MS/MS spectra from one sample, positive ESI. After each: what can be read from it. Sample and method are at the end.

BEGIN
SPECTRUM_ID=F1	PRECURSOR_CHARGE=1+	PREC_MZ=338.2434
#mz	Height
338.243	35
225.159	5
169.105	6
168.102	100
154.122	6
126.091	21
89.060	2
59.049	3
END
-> Likely formula C18H31N3O3 ([M+H]+, ion C18H32N3O3+). (p = 0.74). RT 212 s.
Peak assignments: 126.091: C7H12NO+; 154.122: C9H16NO+; 168.102: C9H14NO2+; 225.159: C12H21N2O2+; 338.243: precursor
Structure candidates for C18H31N3O3 [M+H]+, most likely first: CC(=O)N1CCCCC1CC(=O)N1CC(C)C(N2CCOCC2)C1: 0.20; O=C(CCN1CCCCCC1=O)NCC1CC2(CCNCC2)CO1: 0.07; something else: 0.73

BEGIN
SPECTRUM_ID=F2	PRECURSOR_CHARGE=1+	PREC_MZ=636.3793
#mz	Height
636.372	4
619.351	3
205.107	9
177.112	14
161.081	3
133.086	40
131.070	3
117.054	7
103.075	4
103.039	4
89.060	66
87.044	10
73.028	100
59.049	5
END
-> Likely formula C27H54O15 ([M+NH4]+, ion C27H58NO15+). Likely class: Carboxylic acids and derivatives. (p = 0.98). RT 216 s.
Peak assignments: 59.049: C3H7O+; 73.028: C3H5O2+; 87.044: C4H7O2+; 89.060: C4H9O2+; 103.039: C4H7O3+; 117.054: C5H9O3+; 133.086: C6H13O3+; 177.112: C8H17O4+; 205.107: C9H17O5+; 636.372: precursor
Structure candidates for C27H54O15 [M+NH4]+, most likely first: O=C(O)CCOCCOCCOCCOCCOCCOCCOCCOCCOCCOCCOCCOCCO: 0.16; O=COCCOCCOCCOCCOCCOCCOCCOCCOCCOCCOCCOCCOCCO (in silico): 0.11; COC(=O)COCCOCCOCCOCCOCCOCCOCCOCCOCCOCCOCCOCCO: 0.07; something else: 0.66

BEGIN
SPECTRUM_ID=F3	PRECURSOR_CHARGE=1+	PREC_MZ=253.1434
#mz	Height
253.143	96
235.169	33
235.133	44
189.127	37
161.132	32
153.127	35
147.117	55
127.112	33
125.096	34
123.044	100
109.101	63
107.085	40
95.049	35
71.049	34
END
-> Composition C14H21O4+; not identified further. (p = 1.00). RT 256 s.
Peak assignments: 71.049: C4H7O+; 95.049: C6H7O+; 107.085: C8H11+; 109.101: C8H13+; 123.044: C7H7O2+; 125.096: C8H13O+; 127.112: C8H15O+; 147.117: C11H15+; 153.127: C10H17O+; 161.132: C12H17+ loss of C2H4O4; 189.127: C13H17O+ loss of CH2O2 + H2O; 235.133: C14H19O3+ loss of H2O; 253.143: precursor

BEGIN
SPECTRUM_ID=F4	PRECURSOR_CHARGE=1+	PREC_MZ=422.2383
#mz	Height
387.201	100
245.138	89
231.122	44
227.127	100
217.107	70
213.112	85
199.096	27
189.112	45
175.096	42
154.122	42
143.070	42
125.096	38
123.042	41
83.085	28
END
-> Composition C19H36NO9+; not identified further. Likely class: Glycerolipids. (p = 1.00). RT 259 s.
Peak assignments: 83.085: C6H11+; 125.096: C8H13O+; 143.070: C7H11O3+; 154.122: C9H16NO+; 175.096: C8H15O4+; 189.112: C9H17O4+; 199.096: C10H15O4+; 213.112: C11H17O4+; 217.107: C10H17O5+; 227.127: C12H19O4+; 231.122: C11H19O5+; 245.138: C12H21O5+; 387.201: C19H31O8+ loss of H2O + NH3

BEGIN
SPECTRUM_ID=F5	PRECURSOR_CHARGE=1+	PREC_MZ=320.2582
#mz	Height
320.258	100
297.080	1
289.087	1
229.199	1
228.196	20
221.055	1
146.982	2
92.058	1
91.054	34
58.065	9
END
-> Likely formula C20H34NO2 ([M]+, ion C20H34NO2+). Likely class: Benzene and substituted derivatives. (p = 0.93). RT 261 s.
Peak assignments: 58.065: C3H8N+; 91.054: C7H7+; 228.196: C13H26NO2+ loss of C7H8; 320.258: precursor
Structure candidates for C20H34NO2 [M]+, most likely first: C[N+](C)(CCCCCCCCCCC(=O)O)Cc1ccccc1 (in silico): 0.17; something else: 0.83

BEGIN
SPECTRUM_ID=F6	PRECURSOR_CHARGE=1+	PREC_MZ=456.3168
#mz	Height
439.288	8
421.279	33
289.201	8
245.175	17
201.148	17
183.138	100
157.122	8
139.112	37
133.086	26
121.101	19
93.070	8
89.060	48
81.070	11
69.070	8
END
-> Likely formula C21H42O9 ([M+NH4]+, ion C21H46NO9+). (p = 0.98). RT 261 s.
Peak assignments: 69.070: C5H9+; 81.070: C6H9+; 89.060: C4H9O2+; 93.070: C7H9+; 121.101: C9H13+; 133.086: C6H13O3+; 139.112: C9H15O+; 157.122: C9H17O2+; 183.138: C11H19O2+; 201.148: C11H21O3+; 245.175: C13H25O4+; 421.279: C21H41O8+ loss of H2O + NH3
Structure candidates for C21H42O9 [M+NH4]+, most likely first: O=C(CCCCCCCCO)OCCOCCOCCOCCOCCOCCO (in silico): 0.07; O=C(O)CCCCCCCCOCCOCCOCCOCCOCCOCCO (in silico): 0.03; something else: 0.90

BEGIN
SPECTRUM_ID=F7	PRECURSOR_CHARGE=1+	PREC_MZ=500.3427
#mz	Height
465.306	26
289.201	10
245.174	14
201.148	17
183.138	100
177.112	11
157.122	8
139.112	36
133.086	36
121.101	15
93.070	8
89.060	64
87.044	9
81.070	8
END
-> Likely formula C23H46O10 ([M+NH4]+, ion C23H50NO10+). (p = 0.98). RT 264 s.
Peak assignments: 81.070: C6H9+; 87.044: C4H7O2+; 89.060: C4H9O2+; 93.070: C7H9+; 121.101: C9H13+; 133.086: C6H13O3+; 139.112: C9H15O+; 157.122: C9H17O2+; 177.112: C8H17O4+; 183.138: C11H19O2+; 201.148: C11H21O3+; 245.174: C13H25O4+; 465.306: C23H45O9+ loss of H2O + NH3

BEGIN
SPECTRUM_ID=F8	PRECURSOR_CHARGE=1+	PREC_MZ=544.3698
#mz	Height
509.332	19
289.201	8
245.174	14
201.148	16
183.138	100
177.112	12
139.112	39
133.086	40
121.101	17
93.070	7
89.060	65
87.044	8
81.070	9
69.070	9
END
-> Likely formula C25H50O11 ([M+NH4]+, ion C25H54NO11+). (p = 0.99). RT 267 s.
Peak assignments: 69.070: C5H9+; 81.070: C6H9+; 87.044: C4H7O2+; 89.060: C4H9O2+; 93.070: C7H9+; 121.101: C9H13+; 133.086: C6H13O3+; 139.112: C9H15O+; 177.112: C8H17O4+; 183.138: C11H19O2+; 201.148: C11H21O3+; 245.174: C13H25O4+; 289.201: C15H29O5+; 509.332: C25H49O10+ loss of H2O + NH3

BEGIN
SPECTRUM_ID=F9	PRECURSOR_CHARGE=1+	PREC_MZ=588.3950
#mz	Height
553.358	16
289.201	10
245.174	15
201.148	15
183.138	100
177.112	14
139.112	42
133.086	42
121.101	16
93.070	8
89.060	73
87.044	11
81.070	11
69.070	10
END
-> Likely formula C27H54O12 ([M+NH4]+, ion C27H58NO12+). (p = 0.99). RT 270 s.
Peak assignments: 69.070: C5H9+; 81.070: C6H9+; 87.044: C4H7O2+; 89.060: C4H9O2+; 93.070: C7H9+; 121.101: C9H13+; 133.086: C6H13O3+; 139.112: C9H15O+; 177.112: C8H17O4+; 183.138: C11H19O2+; 201.148: C11H21O3+; 245.174: C13H25O4+; 289.201: C15H29O5+; 553.358: C27H53O11+ loss of H2O + NH3

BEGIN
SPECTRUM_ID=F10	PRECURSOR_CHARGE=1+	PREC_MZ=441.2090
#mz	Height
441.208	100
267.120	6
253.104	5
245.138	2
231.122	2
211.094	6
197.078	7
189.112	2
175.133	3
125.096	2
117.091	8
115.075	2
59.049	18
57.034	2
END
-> Likely formula C20H34O9 ([M+Na]+, ion C20H34NaO9+). (p = 0.95). RT 272 s.
Peak assignments: 57.034: C3H5O+; 59.049: C3H7O+; 115.075: C6H11O2+; 117.091: C6H13O2+; 125.096: C8H13O+; 175.133: C9H19O3+; 189.112: C9H17O4+; 197.078: C8H14NaO4+; 211.094: C9H16NaO4+; 231.122: C11H19O5+; 245.138: C12H21O5+; 253.104: C11H18NaO5+; 267.120: C12H20NaO5+; 441.208: precursor

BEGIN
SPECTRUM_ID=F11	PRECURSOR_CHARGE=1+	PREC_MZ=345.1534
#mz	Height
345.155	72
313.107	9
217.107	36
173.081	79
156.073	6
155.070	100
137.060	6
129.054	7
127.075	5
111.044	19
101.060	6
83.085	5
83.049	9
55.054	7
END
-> Composition C16H25O8+; not identified further. (p = 0.92). RT 272 s.
Peak assignments: 55.054: C4H7+; 83.049: C5H7O+; 83.085: C6H11+; 101.060: C5H9O2+; 111.044: C6H7O2+; 127.075: C7H11O2+; 129.054: C6H9O3+; 137.060: C8H9O2+; 155.070: C8H11O3+; 173.081: C8H13O4+; 217.107: C10H17O5+; 345.155: precursor

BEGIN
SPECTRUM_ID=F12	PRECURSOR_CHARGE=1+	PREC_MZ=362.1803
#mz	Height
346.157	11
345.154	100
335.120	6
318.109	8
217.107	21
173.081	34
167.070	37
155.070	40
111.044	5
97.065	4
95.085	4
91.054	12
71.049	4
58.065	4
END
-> Likely formula C16H24O8 ([M+NH4]+, ion C16H28NO8+). (p = 0.98). RT 272 s.
Peak assignments: 91.054: C7H7+; 111.044: C6H7O2+; 155.070: C8H11O3+; 167.070: C9H11O3+; 173.081: C8H13O4+; 217.107: C10H17O5+; 345.154: C16H25O8+ loss of NH3
Structure candidates for C16H24O8 [M+NH4]+, most likely first: 1,4,11,14-tetraoxacycloicosane-5,10,15,20-tetrone, O=C1CCCCC(=O)OCCOC(=O)CCCCC(=O)OCCO1: 0.20; CC1CC(=O)OC(C)CC(=O)OC(C)CC(=O)OC(C)CC(=O)O1: 0.05; something else: 0.75

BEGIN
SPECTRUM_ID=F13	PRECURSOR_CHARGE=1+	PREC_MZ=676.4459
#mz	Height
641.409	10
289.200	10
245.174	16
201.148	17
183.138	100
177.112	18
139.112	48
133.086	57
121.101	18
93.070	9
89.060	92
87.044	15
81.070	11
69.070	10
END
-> Likely formula C31H62O14 ([M+NH4]+, ion C31H66NO14+). (p = 0.94). RT 274 s.
Peak assignments: 69.070: C5H9+; 81.070: C6H9+; 87.044: C4H7O2+; 89.060: C4H9O2+; 93.070: C7H9+; 121.101: C9H13+; 133.086: C6H13O3+; 139.112: C9H15O+; 177.112: C8H17O4+; 183.138: C11H19O2+; 201.148: C11H21O3+; 245.174: C13H25O4+; 289.200: C15H29O5+; 641.409: C31H61O13+ loss of H2O + NH3

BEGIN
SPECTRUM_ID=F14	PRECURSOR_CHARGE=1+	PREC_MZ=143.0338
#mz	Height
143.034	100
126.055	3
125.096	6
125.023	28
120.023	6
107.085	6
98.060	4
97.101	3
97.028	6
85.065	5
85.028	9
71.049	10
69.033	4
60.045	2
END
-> Likely formula C6H6O4 ([M+H]+, ion C6H7O4+). (p = 0.98). RT 275 s.
Peak assignments: 69.033: C4H5O+ loss of C2H2O3; 71.049: C4H7O+ loss of C2O3; 85.028: C4H5O2+ loss of C2H2O2; 97.028: C5H5O2+ loss of CH2O2; 125.023: C6H5O3+ loss of H2O; 143.034: precursor

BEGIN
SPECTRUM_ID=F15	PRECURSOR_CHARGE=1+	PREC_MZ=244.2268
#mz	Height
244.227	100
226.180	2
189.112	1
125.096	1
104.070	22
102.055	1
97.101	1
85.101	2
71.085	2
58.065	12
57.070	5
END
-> Likely formula C14H29NO2 ([M+H]+, ion C14H30NO2+). Likely class: Carboxylic acids and derivatives. (p = 0.78). RT 277 s.
Peak assignments: 57.070: C4H9+; 58.065: C3H8N+; 71.085: C5H11+; 85.101: C6H13+; 97.101: C7H13+; 104.070: C4H10NO2+; 125.096: C8H13O+; 244.227: precursor

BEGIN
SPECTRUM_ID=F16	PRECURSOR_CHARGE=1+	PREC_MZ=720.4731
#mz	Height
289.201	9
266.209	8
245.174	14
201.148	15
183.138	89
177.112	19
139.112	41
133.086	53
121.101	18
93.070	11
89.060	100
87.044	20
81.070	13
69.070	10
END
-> Likely formula C33H66O15 ([M+NH4]+, ion C33H70NO15+). (p = 0.93). RT 277 s.
Peak assignments: 69.070: C5H9+; 81.070: C6H9+; 87.044: C4H7O2+; 89.060: C4H9O2+; 93.070: C7H9+; 121.101: C9H13+; 133.086: C6H13O3+; 139.112: C9H15O+; 177.112: C8H17O4+; 183.138: C11H19O2+; 201.148: C11H21O3+; 245.174: C13H25O4+; 289.201: C15H29O5+

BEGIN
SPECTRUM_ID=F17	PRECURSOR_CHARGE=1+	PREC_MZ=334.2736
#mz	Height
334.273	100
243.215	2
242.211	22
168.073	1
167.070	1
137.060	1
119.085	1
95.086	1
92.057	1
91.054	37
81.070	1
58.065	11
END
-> Likely formula C21H36NO2 ([M]+, ion C21H36NO2+). Likely class: Benzene and substituted derivatives. (p = 0.93). RT 278 s.
Peak assignments: 58.065: C3H8N+; 91.054: C7H7+; 242.211: C14H28NO2+ loss of C7H8; 334.273: precursor
Structure candidates for C21H36NO2 [M]+, most likely first: C[N+](C)(CCCCCCCCCCCC(=O)O)Cc1ccccc1 (in silico): 0.22; something else: 0.78

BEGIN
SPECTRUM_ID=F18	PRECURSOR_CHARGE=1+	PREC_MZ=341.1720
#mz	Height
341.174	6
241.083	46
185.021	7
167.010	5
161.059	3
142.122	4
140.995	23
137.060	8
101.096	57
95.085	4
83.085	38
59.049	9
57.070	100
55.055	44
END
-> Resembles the [M+H]+ spectrum of Bis(2-butoxyethyl) hydrogen phosphate (CCCCOCCOP(=O)(O)OCCOCCCC, m/z 299.1618); the precursor differs by +C2H2O. Likely C14H29O7P, observed as [M+H]+. The formula is firmer than the structure. RT 281 s.
Peak assignments: 55.055: C4H7+; 57.070: C4H9+; 59.049: C3H7O+; 83.085: C6H11+; 101.096: C6H13O+; 140.995: C2H6O5P+; 185.021: C4H10O6P+; 241.083: C8H18O6P+; 341.174: precursor

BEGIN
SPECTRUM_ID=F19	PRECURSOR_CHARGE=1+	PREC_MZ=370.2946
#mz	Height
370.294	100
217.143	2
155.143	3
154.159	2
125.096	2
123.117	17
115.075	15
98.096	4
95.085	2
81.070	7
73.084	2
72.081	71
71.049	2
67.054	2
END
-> [M+H]+ of C21H39NO4. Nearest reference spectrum Methyl 1,2,2,6,6-pentamethyl-4-piperidinyl sebacate, COC(=O)CCCCCCCCC(=O)OC1CC(C)(C)N(C)C(C)(C)C1; the fit is partial, so an isomer is as likely. RT 282 s.
Peak assignments: 67.054: C5H7+; 72.081: C4H10N+; 81.070: C6H9+; 95.085: C7H11+; 98.096: C6H12N+; 123.117: C9H15+; 154.159: C10H20N+; 370.294: precursor

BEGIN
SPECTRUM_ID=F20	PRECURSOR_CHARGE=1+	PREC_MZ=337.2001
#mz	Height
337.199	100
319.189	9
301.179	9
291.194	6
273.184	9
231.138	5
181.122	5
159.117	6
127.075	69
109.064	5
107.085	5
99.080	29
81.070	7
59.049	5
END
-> Ion formula probably C19H29O5+. (p = 0.82). RT 284 s.
Peak assignments: 59.049: C3H7O+; 81.070: C6H9+; 99.080: C6H11O+; 107.085: C8H11+; 109.064: C7H9O+; 127.075: C7H11O2+; 159.117: C12H15+; 181.122: C11H17O2+; 231.138: C15H19O2+; 273.184: C18H25O2+ loss of CH2O2 + H2O; 291.194: C18H27O3+ loss of CH2O2; 301.179: C19H25O3+ loss of 2 H2O; 319.189: C19H27O4+ loss of H2O; 337.199: precursor

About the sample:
Source given for the study: built environment
Instrument: Q Exactive
Sample metadata: method: C18 positive ESI Q Exactive Plus; surface location: floor_Lab; setting: research building; extract: 50% ethanol; material: linoleum surface swab
Title: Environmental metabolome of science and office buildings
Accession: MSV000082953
